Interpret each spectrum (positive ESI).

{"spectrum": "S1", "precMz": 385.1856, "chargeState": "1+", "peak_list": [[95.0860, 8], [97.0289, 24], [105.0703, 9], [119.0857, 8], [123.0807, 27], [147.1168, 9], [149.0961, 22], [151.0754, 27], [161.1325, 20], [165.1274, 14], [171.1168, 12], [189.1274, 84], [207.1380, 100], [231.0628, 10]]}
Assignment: C19H29O8+; most likely C19H28O8 as [M+H]+. No structure assigned. RT = 198 s.
Peak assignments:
207.1380 C13H19O2+
189.1274 C13H17O+
171.1168 C13H15+
165.1274 C11H17O+
161.1325 C12H17+
151.0754 C9H11O2+
149.0961 C10H13O+
147.1168 C11H15+
123.0807 C8H11O+
119.0857 C9H11+
105.0703 C8H9+
97.0289 C5H5O2+
95.0860 C7H11+

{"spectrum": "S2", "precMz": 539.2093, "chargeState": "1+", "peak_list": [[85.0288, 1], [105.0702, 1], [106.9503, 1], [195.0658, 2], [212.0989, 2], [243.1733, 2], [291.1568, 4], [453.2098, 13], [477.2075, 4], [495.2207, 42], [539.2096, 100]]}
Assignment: C24H36NaO12+; most likely C24H36O12 as [M+Na]+. No structure assigned. RT = 193 s.
Peak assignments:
539.2096 C24H36NaO12+ precursor
495.2207 C23H36NaO10+ loss of CO2
453.2098 C21H34NaO9+ loss of C3H2O3
291.1568 C15H24NaO4+
243.1733 C15H24NaO+

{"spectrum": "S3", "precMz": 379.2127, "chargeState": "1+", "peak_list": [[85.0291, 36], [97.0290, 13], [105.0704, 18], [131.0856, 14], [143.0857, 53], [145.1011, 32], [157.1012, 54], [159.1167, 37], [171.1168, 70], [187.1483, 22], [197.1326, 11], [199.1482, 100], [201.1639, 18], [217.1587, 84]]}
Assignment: Ion formula C21H31O6+; adduct and structure open. RT = 207 s.
Peak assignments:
217.1587 C15H21O+
201.1639 C15H21+
199.1482 C15H19+
197.1326 C15H17+
187.1483 C14H19+
171.1168 C13H15+
159.1167 C12H15+
157.1012 C12H13+
145.1011 C11H13+
143.0857 C11H11+
131.0856 C10H11+
105.0704 C8H9+
97.0290 C5H5O2+
85.0291 C4H5O2+

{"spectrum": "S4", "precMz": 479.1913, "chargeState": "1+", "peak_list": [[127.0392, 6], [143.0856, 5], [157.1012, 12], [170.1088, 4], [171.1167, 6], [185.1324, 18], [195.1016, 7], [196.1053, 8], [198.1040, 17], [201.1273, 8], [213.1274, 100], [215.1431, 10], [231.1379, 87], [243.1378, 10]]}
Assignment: Ion formula C24H31O10+; adduct and structure open. RT = 206 s.
Peak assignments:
243.1378 C16H19O2+
231.1379 C15H19O2+
215.1431 C15H19O+
213.1274 C15H17O+
201.1273 C14H17O+
198.1040 C14H14O+•
195.1016 C11H15O3+
185.1324 C14H17+
171.1167 C13H15+
157.1012 C12H13+
143.0856 C11H11+
127.0392 C6H7O3+

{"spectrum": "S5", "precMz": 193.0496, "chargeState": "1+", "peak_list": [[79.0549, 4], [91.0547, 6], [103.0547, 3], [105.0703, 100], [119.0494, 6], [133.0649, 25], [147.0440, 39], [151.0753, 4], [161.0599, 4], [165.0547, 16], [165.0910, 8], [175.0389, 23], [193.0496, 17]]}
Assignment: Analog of 6-Methylcoumarin (Cc1ccc2oc(=O)ccc2c1); mass difference +31.9898, +O2. Ion C10H9O4+, neutral C10H8O4. The scaffold is a hypothesis. RT = 193 s.
Peak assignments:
193.0496 C10H9O4+ precursor
175.0389 C10H7O3+ loss of H2O
165.0547 C9H9O3+ loss of CO
147.0440 C9H7O2+ loss of CH2O2
105.0703 C8H9+ loss of C2O4
91.0547 C7H7+
79.0549 C6H7+

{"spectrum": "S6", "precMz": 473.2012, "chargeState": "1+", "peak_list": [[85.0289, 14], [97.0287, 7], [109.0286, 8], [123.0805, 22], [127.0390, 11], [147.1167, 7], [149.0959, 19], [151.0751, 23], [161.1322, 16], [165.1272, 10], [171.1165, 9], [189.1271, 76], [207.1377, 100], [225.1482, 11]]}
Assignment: Ion formula C22H33O11+; adduct and structure open. RT = 205 s.
Peak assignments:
225.1482 C13H21O3+
207.1377 C13H19O2+
189.1271 C13H17O+
171.1165 C13H15+
165.1272 C11H17O+
161.1322 C12H17+
151.0751 C9H11O2+
149.0959 C10H13O+
147.1167 C11H15+
127.0390 C6H7O3+
123.0805 C8H11O+
109.0286 C6H5O2+
97.0287 C5H5O2+
85.0289 C4H5O2+

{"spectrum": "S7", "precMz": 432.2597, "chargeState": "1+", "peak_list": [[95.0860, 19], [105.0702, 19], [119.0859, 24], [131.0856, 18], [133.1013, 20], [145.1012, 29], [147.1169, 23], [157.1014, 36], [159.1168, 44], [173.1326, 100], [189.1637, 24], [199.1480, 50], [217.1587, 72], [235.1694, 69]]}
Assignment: C21H38NO8+; most likely C21H34O8 as [M+NH4]+. No structure assigned. Class: Prenol lipids. RT = 204 s.
Peak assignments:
235.1694 C15H23O2+
217.1587 C15H21O+
199.1480 C15H19+
189.1637 C14H21+
173.1326 C13H17+
159.1168 C12H15+
157.1014 C12H13+
147.1169 C11H15+
145.1012 C11H13+
133.1013 C10H13+
131.0856 C10H11+
119.0859 C9H11+
105.0702 C8H9+
95.0860 C7H11+

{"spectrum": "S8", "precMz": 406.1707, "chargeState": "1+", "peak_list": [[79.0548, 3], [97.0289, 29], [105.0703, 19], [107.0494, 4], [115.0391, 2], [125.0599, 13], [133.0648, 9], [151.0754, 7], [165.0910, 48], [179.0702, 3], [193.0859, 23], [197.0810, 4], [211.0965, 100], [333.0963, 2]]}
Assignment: C17H28NO10+; most likely C17H24O10 as [M+NH4]+. No structure assigned. RT = 202 s.
Peak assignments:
211.0965 C11H15O4+
197.0810 C10H13O4+
193.0859 C11H13O3+
165.0910 C10H13O2+
151.0754 C9H11O2+
133.0648 C9H9O+
125.0599 C7H9O2+
107.0494 C7H7O+
105.0703 C8H9+
97.0289 C5H5O2+

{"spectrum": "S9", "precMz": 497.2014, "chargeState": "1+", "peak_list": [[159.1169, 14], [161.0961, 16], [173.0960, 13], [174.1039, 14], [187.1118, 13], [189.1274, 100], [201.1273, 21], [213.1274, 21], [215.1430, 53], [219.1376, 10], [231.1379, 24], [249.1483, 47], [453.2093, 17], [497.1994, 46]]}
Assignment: Ion formula C24H33O11+; adduct and structure open. RT = 203 s.
Peak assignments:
497.1994 C24H33O11+ precursor
249.1483 C15H21O3+
231.1379 C15H19O2+
219.1376 C14H19O2+
215.1430 C15H19O+
213.1274 C15H17O+
201.1273 C14H17O+
189.1274 C13H17O+
187.1118 C13H15O+
174.1039 C12H14O+•
173.0960 C12H13O+
161.0961 C11H13O+
159.1169 C12H15+

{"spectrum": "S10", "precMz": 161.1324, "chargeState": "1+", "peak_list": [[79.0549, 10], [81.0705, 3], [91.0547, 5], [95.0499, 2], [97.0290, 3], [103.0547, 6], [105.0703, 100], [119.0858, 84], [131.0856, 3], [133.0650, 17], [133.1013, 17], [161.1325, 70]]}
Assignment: Ion formula C12H17+; adduct and structure open. RT = 192 s.
Peak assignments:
161.1325 C12H17+ precursor
133.1013 C10H13+ loss of C2H4
119.0858 C9H11+ loss of C3H6
105.0703 C8H9+ loss of C4H8
103.0547 C8H7+ loss of C4H10
91.0547 C7H7+ loss of C5H10
79.0549 C6H7+ loss of C6H10

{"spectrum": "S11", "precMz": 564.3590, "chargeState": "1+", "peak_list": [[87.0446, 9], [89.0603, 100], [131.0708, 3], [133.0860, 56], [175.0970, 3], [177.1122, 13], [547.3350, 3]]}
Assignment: C24H50O13, [M+NH4]+: dodecaethylene glycol or an isomer (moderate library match). C(COCCOCCOCCOCCOCCOCCO)OCCOCCOCCOCCOCCO. RT = 194 s.
Peak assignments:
547.3350 C24H51O13+ loss of NH3
177.1122 C8H17O4+
175.0970 C8H15O4+
133.0860 C6H13O3+
131.0708 C6H11O3+
89.0603 C4H9O2+
87.0446 C4H7O2+

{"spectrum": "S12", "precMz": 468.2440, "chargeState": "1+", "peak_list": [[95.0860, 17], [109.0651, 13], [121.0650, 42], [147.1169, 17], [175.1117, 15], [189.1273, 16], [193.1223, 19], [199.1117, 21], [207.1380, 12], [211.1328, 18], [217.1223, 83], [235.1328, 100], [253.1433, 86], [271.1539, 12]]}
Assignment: C20H38NO11+; most likely C20H34O11 as [M+NH4]+. No structure assigned. RT = 200 s.
Peak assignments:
271.1539 C14H23O5+
253.1433 C14H21O4+
235.1328 C14H19O3+
217.1223 C14H17O2+
211.1328 C12H19O3+
207.1380 C13H19O2+
199.1117 C14H15O+
193.1223 C12H17O2+
189.1273 C13H17O+
175.1117 C12H15O+
147.1169 C11H15+
121.0650 C8H9O+
109.0651 C7H9O+
95.0860 C7H11+

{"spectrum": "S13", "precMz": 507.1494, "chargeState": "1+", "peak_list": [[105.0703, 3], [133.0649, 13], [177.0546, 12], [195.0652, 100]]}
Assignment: Ion formula probably C24H27O12+. RT = 199 s.
Peak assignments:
195.0652 C10H11O4+
177.0546 C10H9O3+
133.0649 C9H9O+

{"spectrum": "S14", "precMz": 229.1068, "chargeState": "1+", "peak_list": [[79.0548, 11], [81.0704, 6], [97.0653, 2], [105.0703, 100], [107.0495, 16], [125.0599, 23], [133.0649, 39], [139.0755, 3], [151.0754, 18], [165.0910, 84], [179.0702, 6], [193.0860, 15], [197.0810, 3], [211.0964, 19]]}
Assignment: C11H17O5+; most likely C11H16O5 as [M+H]+. No structure assigned. RT = 195 s.
Peak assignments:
211.0964 C11H15O4+ loss of H2O
193.0860 C11H13O3+ loss of 2 H2O
179.0702 C10H11O3+ loss of CH6O2
165.0910 C10H13O2+ loss of CH2O2 + H2O
151.0754 C9H11O2+ loss of C2H6O3
133.0649 C9H9O+ loss of C2H8O4
125.0599 C7H9O2+
107.0495 C7H7O+
105.0703 C8H9+
81.0704 C6H9+
79.0548 C6H7+
Structure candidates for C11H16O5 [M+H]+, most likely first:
8% COC(=O)C1C(O)CCC2C(C)OC(=O)C21
4% COC(=O)C1COC(=O)C2C(C)C(O)CC12
88% something else

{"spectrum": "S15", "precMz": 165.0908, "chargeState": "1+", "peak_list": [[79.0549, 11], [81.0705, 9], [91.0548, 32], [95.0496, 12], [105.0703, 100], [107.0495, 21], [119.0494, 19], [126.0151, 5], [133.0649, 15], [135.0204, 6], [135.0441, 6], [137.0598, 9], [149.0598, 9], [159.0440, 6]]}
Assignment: Ion formula C10H13O2+; adduct and structure open. RT = 196 s.
Peak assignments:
149.0598 C9H9O2+ loss of CH4
137.0598 C8H9O2+ loss of C2H4
135.0441 C8H7O2+ loss of C2H6
133.0649 C9H9O+ loss of CH4O
119.0494 C8H7O+ loss of C2H6O
107.0495 C7H7O+ loss of C3H6O
105.0703 C8H9+ loss of C2H4O2
95.0496 C6H7O+ loss of C4H6O
91.0548 C7H7+ loss of C3H6O2
81.0705 C6H9+ loss of C4H4O2
79.0549 C6H7+ loss of C4H6O2

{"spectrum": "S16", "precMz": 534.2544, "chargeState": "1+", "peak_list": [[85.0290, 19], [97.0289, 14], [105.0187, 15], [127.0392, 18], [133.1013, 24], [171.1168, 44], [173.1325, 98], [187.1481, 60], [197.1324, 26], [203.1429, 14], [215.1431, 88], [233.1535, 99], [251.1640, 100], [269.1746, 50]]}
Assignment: C24H40NO12+; most likely C24H36O12 as [M+NH4]+. No structure assigned. RT = 193 s.
Peak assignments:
269.1746 C15H25O4+
251.1640 C15H23O3+
233.1535 C15H21O2+
215.1431 C15H19O+
203.1429 C14H19O+
197.1324 C15H17+
187.1481 C14H19+
173.1325 C13H17+
171.1168 C13H15+
133.1013 C10H13+
127.0392 C6H7O3+
105.0187 C3H5O4+
97.0289 C5H5O2+
85.0290 C4H5O2+

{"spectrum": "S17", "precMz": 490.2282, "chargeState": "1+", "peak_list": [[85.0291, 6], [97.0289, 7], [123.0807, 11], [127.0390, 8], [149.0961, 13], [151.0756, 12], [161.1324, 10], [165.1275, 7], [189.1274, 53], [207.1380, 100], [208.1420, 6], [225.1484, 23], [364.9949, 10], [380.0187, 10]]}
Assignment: C22H36NO11+; most likely C22H32O11 as [M+NH4]+. No structure assigned. RT = 207 s.
Peak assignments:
225.1484 C13H21O3+
207.1380 C13H19O2+
189.1274 C13H17O+
165.1275 C11H17O+
161.1324 C12H17+
151.0756 C9H11O2+
149.0961 C10H13O+
127.0390 C6H7O3+
123.0807 C8H11O+
97.0289 C5H5O2+
85.0291 C4H5O2+

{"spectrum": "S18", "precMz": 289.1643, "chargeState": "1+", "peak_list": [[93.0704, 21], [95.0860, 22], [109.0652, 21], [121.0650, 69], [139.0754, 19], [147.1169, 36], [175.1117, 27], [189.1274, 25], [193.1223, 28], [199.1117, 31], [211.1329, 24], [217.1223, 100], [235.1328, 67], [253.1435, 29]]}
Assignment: C14H25O6+; most likely C14H24O6 as [M+H]+. No structure assigned. RT = 200 s.
Peak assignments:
253.1435 C14H21O4+ loss of 2 H2O
235.1328 C14H19O3+ loss of 3 H2O
217.1223 C14H17O2+ loss of H8O4
211.1329 C12H19O3+ loss of C2H6O3
199.1117 C14H15O+ loss of H10O5
193.1223 C12H17O2+ loss of C2H8O4
189.1274 C13H17O+
175.1117 C12H15O+
147.1169 C11H15+
139.0754 C8H11O2+
121.0650 C8H9O+
109.0652 C7H9O+
95.0860 C7H11+
93.0704 C7H9+
Structure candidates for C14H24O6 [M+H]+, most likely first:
30% 3,10-dihydroxy-4,9-dimethyldodec-6-enedioic acid, CC(CC=CCC(C)C(O)CC(=O)O)C(O)CC(=O)O
70% something else

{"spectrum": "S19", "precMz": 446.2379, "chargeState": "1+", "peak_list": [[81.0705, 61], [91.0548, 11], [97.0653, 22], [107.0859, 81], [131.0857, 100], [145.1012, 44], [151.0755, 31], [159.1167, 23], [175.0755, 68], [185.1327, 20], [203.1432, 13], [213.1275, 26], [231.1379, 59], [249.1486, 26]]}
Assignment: C21H36NO9+; most likely C21H32O9 as [M+NH4]+. No structure assigned. RT = 203 s.
Peak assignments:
249.1486 C15H21O3+
231.1379 C15H19O2+
213.1275 C15H17O+
203.1432 C14H19O+
185.1327 C14H17+
175.0755 C11H11O2+
159.1167 C12H15+
151.0755 C9H11O2+
145.1012 C11H13+
131.0857 C10H11+
107.0859 C8H11+
97.0653 C6H9O+
91.0548 C7H7+
81.0705 C6H9+

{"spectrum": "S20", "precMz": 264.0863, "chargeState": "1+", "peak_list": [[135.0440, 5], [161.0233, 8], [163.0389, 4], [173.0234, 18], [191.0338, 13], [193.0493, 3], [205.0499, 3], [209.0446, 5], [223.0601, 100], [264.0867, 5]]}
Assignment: Ion formula C13H14NO5+; adduct and structure open. Another ion of the same compound would help confirm this. RT = 196 s.
Peak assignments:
264.0867 C13H14NO5+ precursor
223.0601 C11H11O5+ loss of C2H3N
209.0446 C10H9O5+ loss of C3H5N
191.0338 C10H7O4+ loss of C3H7NO
161.0233 C9H5O3+
135.0440 C8H7O2+

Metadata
Species: Stachytarpheta cayennensis
Mass spectrometer: Q Exactive
Preparation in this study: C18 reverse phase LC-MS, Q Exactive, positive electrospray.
Run details: material: plant; method: C18 reverse phase, positive mode, Q Exactive; latitude and longitude as deposited: 21.63 N, 158.05 W; extract: methanol-water (4:1)
Study: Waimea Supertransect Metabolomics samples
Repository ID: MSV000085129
